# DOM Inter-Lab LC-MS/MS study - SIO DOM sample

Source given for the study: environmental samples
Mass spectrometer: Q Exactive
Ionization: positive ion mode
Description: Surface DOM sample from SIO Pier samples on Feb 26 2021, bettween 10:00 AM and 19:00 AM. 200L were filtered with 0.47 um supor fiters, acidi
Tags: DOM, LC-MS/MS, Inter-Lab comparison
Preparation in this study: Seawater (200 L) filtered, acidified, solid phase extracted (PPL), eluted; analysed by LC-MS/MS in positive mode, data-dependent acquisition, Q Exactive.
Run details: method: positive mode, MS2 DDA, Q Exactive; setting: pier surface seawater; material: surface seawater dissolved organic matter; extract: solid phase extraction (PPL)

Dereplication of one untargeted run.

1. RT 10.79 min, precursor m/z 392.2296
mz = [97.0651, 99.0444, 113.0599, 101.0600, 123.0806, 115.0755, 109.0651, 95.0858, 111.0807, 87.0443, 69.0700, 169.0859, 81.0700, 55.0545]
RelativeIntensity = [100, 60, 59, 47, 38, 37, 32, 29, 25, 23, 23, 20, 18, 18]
ion = ["C6H9O+", "C5H7O2+", "C6H9O2+", "C5H9O2+", "", "C6H11O2+", "C7H9O+", "C7H11+", "C7H11O+", "C4H7O2+", "C5H9+", "C9H13O3+", "C6H9+", "C4H7+"]
What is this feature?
Ion C18H34NO8+, likely [M+NH4]+ of C18H30O8; structure open.
Ranked candidates for C18H30O8 [M+NH4]+: 6% CC(OCC1CO1)C(OCC1CO1)C(OCC1CO1)C(C)OCC1CO1; 4% C(OCC(COCC1CO1)C(COCC1CO1)COCC1CO1)C1CO1; 90% not listed

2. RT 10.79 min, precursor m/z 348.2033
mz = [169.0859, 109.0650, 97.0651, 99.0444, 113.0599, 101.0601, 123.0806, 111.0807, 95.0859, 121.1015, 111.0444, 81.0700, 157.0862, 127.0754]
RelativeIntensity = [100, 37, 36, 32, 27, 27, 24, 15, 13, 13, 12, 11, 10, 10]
ion = ["C9H13O3+ (C7H17NO4 lost)", "C7H9O+", "C6H9O+", "C5H7O2+", "C6H9O2+", "C5H9O2+", "", "C7H11O+", "C7H11+", "", "C6H7O2+", "C6H9+", "C8H13O3+ (C8H17NO4 lost)", "C7H11O2+"]
Annotation?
Ion C16H30NO7+, likely [M+NH4]+ of C16H26O7; structure open.

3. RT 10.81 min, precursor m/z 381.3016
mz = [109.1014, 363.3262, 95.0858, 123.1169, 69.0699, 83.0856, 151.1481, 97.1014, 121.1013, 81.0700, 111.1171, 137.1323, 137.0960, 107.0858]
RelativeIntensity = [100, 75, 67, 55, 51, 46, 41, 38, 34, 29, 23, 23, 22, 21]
ion = ["C8H13+", "", "C7H11+", "C9H15+", "C5H9+", "C6H11+", "C11H19+", "C7H13+", "", "C6H9+", "C8H15+", "C10H17+", "C9H13O+", "C8H11+"]
What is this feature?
Ion formula C23H41O4+; adduct and structure open.

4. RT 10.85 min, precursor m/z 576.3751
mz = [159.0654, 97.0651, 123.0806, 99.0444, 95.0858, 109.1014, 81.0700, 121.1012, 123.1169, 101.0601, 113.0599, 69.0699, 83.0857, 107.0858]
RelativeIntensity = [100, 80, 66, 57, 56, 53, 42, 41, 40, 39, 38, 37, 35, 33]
ion = ["C7H11O4+", "C6H9O+", "", "C5H7O2+", "C7H11+", "C8H13+", "C6H9+", "", "C9H15+", "C5H9O2+", "C6H9O2+", "C5H9+", "C6H11+", "C8H11+"]
Identity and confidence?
Ion C29H54NO10+, likely [M+NH4]+ of C29H50O10; structure open.

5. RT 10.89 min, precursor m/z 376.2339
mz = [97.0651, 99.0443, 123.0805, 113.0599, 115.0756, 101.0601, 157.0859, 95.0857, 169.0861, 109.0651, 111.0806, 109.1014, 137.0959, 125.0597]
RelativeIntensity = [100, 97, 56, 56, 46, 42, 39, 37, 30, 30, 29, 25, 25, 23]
ion = ["C6H9O+", "C5H7O2+", "", "C6H9O2+", "C6H11O2+", "C5H9O2+", "C8H13O3+", "C7H11+", "C9H13O3+", "C7H9O+", "C7H11O+", "C8H13+", "C9H13O+", "C7H9O2+"]
Best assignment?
Ion C18H34NO7+, likely [M+NH4]+ of C18H30O7; structure open.
